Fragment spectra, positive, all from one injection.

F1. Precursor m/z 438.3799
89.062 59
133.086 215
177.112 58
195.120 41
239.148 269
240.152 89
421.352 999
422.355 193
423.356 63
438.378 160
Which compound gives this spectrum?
Ion C23H52NO6+, likely [M+NH4]+ of C23H48O6; structure open. Class: Organooxygen compounds. Estimated probability 0.93. Eluted at 6.9 min.
Chance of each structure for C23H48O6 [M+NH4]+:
2-[2-[2-[2-(2-tridecoxyethoxy)ethoxy]ethoxy]ethoxy]ethanol, CCCCCCCCCCCCCOCCOCCOCCOCCOCCO, p=37%
CCCCCCCCCCC(C)COCCOCCOCCOCCOCCO (in silico), p=3%
other, p=60%

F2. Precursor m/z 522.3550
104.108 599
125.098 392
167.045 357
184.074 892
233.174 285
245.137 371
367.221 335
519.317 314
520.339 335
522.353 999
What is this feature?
LPC 18:1, C26H52NO7P, [M+H]+; lysophosphatidylcholine by its class-specific fragments. The chain is known only by its carbons and double bonds. Eluted at 6.1 min.

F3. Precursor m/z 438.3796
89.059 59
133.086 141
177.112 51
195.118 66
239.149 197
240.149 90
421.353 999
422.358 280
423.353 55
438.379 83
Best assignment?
Ion C23H52NO6+, likely [M+NH4]+ of C23H48O6; structure open. Estimated probability 0.93. Eluted at 7.0 min.
Chance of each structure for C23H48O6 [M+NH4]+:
2-[2-[2-[2-(2-tridecoxyethoxy)ethoxy]ethoxy]ethoxy]ethanol, CCCCCCCCCCCCCOCCOCCOCCOCCOCCO, p=37%
CCCCCCCCCCC(C)COCCOCCOCCOCCOCCO (in silico), p=3%
other, p=60%

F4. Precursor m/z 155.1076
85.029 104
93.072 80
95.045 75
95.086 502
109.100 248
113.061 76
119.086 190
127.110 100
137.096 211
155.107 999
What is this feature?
Composition C9H15O2+; not identified further. Estimated probability 1.00. Eluted at 3.8 min.

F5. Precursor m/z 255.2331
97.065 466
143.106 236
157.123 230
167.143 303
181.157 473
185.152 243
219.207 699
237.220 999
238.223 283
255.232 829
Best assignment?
Composition C16H31O2+; not identified further. Estimated probability 0.96. Eluted at 7.1 min.

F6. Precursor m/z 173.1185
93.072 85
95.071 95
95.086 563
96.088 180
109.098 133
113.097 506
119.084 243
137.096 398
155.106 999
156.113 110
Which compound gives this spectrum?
Ion C9H17O3+, likely [M+H]+ of C9H16O3; structure open. Estimated probability 0.92. Eluted at 3.6 min.
Chance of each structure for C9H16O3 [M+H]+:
4-oxononanoic acid, CCCCCC(=O)CCC(=O)O, p=19%
6-(2-hydroxybutyl)oxan-2-one, CCC(O)CC1CCCC(=O)O1, p=6%
other, p=75%

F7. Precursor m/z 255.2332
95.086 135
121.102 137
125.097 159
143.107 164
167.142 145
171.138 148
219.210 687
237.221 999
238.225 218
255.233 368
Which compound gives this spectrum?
Composition C16H31O2+; not identified further. Estimated probability 1.00. Eluted at 7.2 min.

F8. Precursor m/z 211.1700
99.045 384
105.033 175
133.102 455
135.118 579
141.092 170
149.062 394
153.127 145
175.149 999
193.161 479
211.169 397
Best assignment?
Ion C13H23O2+, likely [M+H]+ of C13H22O2; structure open. Estimated probability 0.93. Eluted at 3.9 min.

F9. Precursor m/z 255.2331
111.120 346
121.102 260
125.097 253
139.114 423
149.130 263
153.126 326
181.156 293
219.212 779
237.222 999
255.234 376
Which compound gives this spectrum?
Composition C16H31O2+; not identified further. Estimated probability 1.00. Eluted at 7.2 min.

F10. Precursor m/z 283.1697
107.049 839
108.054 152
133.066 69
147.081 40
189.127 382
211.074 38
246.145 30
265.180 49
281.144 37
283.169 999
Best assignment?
Composition C19H23O2+; not identified further. Estimated probability 1.00. Eluted at 3.6 min.
Chance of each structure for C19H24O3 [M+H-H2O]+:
Centrolobol, Oc1ccc(CCCCC(O)CCc2ccc(O)cc2)cc1, p=10%
other, p=90%

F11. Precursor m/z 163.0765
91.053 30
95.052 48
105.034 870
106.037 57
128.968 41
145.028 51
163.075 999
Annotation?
Composition C10H11O2+; not identified further. Estimated probability 1.00. Eluted at 5.9 min.
Chance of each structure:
Allyl benzoate, C=CCOC(=O)c1ccccc1 as [M+H]+, p=37%
Benzoylacetone, CC(=O)CC(=O)c1ccccc1 as [M+H]+, p=11%
3-hydroxypropyl benzoate, O=C(OCCCO)c1ccccc1 as [M+H-H2O]+, p=6%
other, p=46%

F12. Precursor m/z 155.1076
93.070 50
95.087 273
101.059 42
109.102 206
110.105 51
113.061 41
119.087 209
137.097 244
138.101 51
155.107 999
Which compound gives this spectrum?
Composition C9H15O2+; not identified further. Estimated probability 1.00. Eluted at 3.5 min.

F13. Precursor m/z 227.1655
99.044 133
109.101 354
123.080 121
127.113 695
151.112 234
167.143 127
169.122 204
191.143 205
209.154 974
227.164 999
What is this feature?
Composition C13H23O3+; not identified further. Estimated probability 1.00. Eluted at 2.9 min.

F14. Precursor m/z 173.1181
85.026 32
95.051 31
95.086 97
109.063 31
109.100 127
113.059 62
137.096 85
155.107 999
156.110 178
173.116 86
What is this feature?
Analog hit: delta-Decalactone | CCCCCC1CCCC(=O)O1 | [M+H]+ | delta +1.9793 | +O -CH2. Ion C9H17O3+, neutral C9H16O3. The formula is firmer than the structure. Eluted at 3.8 min.

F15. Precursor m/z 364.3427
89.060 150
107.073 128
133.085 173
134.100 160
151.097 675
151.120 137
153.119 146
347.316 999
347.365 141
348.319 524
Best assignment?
Composition C20H46NO4+; not identified further. This ion alone may not settle the call. Estimated probability 0.93. Eluted at 7.4 min.

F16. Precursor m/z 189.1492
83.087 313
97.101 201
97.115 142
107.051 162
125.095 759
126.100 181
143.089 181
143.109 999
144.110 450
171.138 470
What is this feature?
Ion C10H21O3+, likely [M+H]+ of C10H20O3; structure open. Estimated probability 0.96. Eluted at 4.0 min.
Chance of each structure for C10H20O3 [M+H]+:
ethyl 8-hydroxyoctanoate, CCOC(=O)CCCCCCCO, p=44%
r-ethyl-3-hydroxyoctanoate, CCCCCC(O)CC(=O)OCC, p=3%
other, p=53%

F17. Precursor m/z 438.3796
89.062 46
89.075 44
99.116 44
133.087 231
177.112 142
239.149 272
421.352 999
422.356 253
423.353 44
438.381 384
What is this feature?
Ion C23H52NO6+, likely [M+NH4]+ of C23H48O6; structure open. Estimated probability 0.93. Eluted at 6.8 min.
Chance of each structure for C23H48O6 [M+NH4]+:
2-[2-[2-[2-(2-tridecoxyethoxy)ethoxy]ethoxy]ethoxy]ethanol, CCCCCCCCCCCCCOCCOCCOCCOCCOCCO, p=37%
CCCCCCCCCCC(C)COCCOCCOCCOCCOCCO (in silico), p=3%
other, p=60%

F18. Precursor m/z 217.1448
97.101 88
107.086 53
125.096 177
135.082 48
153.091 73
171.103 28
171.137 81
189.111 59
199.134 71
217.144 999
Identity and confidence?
Composition C11H21O4+; not identified further. Estimated probability 1.00. Eluted at 4.3 min.

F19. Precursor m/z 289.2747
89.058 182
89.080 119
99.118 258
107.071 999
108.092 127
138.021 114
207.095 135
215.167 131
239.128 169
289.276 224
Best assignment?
Ion C17H37O3+, likely [M+H]+ of C17H36O3; structure open. Estimated probability 0.92. Eluted at 7.1 min.
Chance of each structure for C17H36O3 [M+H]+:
2-(2-tridecoxyethoxy)ethanol, CCCCCCCCCCCCCOCCOCCO, p=39%
2-[2-(11-methyldodecoxy)ethoxy]ethanol, CC(C)CCCCCCCCCCOCCOCCO, p=4%
other, p=57%

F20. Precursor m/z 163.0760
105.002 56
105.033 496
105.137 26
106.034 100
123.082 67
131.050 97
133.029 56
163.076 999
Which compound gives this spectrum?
Composition C10H11O2+; not identified further. Estimated probability 1.00. Eluted at 4.1 min.
Chance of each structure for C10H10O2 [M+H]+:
Allyl benzoate, C=CCOC(=O)c1ccccc1, p=29%
Benzoylacetone, CC(=O)CC(=O)c1ccccc1, p=5%
other, p=66%

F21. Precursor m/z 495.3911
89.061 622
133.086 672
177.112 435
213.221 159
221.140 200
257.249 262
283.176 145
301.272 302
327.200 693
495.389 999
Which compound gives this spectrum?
Ion C26H55O8+, likely [M+H]+ of C26H54O8; structure open. Class: Organooxygen compounds. Estimated probability 0.95. Eluted at 6.6 min.
Chance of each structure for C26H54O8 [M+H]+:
Dodecylheptaglycol, CCCCCCCCCCCCOCCOCCOCCOCCOCCOCCOCCO, p=48%
other, p=52%

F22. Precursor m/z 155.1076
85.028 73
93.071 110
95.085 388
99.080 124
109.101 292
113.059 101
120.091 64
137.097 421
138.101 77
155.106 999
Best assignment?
Composition C9H15O2+; not identified further. Estimated probability 0.99. Eluted at 3.6 min.
Chance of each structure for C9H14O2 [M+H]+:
Octahydrocoumarin, trans-(-)-, O=C1CCC2CCCCC2O1, p=19%
5-pentyl-3H-furan-2-one, CCCCCC1=CCC(=O)O1, p=9%
other, p=72%

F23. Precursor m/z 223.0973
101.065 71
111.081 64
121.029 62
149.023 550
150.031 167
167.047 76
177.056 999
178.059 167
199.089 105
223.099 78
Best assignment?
[M+H]+ of C12H14O4: Diethyl phthalate, CCOC(=O)c1ccccc1C(=O)OCC. Estimated probability 0.91. Eluted at 4.7 min.
Chance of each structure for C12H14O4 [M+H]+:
Diethyl phthalate, CCOC(=O)c1ccccc1C(=O)OCC, p=91%
other, p=9%

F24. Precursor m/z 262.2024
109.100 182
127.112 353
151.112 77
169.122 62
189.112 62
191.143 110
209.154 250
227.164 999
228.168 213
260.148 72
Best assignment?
Ion C13H28NO4+, likely [M+NH4]+ of C13H24O4; structure open. Estimated probability 0.95. Eluted at 2.9 min.

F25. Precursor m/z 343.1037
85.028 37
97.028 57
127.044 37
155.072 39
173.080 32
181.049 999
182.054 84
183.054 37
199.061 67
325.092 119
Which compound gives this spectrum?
Composition C15H19O9+; not identified further. Estimated probability 1.00. Eluted at 2.9 min.

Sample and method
Species: Homo sapiens
Mass spectrometer: maXis
Preparation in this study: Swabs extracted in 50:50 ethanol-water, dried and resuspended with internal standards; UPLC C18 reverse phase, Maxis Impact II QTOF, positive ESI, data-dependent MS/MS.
Run details: method: reverse phase C18, positive ESI, Maxis Impact II; clinical group: healthy; time: Week 11; material: skin swab, lower back
Dataset: Lululemon clothes study
Tags: clothes, beauty
